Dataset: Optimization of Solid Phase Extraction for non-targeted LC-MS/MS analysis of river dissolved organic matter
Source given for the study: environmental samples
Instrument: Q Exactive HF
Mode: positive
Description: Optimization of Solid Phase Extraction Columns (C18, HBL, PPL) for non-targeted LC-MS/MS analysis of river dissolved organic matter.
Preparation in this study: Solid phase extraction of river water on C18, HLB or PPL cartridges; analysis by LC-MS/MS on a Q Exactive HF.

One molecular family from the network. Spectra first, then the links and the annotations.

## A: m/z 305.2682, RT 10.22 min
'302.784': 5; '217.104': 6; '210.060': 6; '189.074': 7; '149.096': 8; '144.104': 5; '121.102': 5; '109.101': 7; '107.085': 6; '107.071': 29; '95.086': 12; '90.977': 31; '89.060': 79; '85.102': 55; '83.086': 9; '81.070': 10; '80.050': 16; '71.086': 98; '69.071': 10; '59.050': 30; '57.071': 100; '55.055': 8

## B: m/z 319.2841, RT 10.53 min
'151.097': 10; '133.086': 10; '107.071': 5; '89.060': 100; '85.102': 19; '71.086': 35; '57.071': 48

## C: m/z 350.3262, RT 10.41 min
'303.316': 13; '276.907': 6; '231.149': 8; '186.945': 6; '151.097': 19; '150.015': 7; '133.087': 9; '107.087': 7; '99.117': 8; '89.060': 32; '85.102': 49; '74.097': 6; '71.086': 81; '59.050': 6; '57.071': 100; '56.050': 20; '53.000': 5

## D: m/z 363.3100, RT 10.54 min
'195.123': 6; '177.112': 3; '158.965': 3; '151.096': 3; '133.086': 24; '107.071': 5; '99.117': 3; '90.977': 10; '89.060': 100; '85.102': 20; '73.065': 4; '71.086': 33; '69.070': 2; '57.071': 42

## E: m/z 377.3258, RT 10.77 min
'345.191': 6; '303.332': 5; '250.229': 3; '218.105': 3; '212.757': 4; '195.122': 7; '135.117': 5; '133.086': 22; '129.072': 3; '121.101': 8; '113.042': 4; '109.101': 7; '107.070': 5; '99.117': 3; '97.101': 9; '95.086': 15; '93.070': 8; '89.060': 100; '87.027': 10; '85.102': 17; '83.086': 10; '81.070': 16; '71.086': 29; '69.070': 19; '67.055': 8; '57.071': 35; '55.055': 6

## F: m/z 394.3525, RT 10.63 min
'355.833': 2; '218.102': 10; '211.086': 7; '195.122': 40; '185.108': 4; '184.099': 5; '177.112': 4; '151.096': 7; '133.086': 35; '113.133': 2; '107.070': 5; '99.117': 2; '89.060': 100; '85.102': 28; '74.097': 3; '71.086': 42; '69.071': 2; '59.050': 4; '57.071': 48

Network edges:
D = B +C2H4O (44.026)
C = B +CH5N (31.042)
B = A +CH2 (14.016)
E = B +C3H6O (58.042)
F = D +CH5N (31.042)

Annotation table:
B: Neutral formula C18H38O4 ([M+H]+); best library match Triethylene Glycol Monododecyl Ether, SMILES C(CCCCCCC)CCCCOCCOCCOCCO. Branching and double-bond position are not determined by this spectrum.
D: Neutral formula C20H42O5 ([M+H]+); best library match 3,6,9,12-Tetraoxatetracosan-1-ol, SMILES CCCCCCCCCCCCOCCOCCOCCOCCO. Chain isomers are possible.
C: Ion formula C19H44NO4+; adduct and structure open.
A: Likely formula C17H36O4 ([M+H]+, ion C17H37O4+).
E: Likely formula C21H44O5 ([M+H]+, ion C21H45O5+).
F: Likely formula C21H44O5 ([M+NH4]+, ion C21H48NO5+).
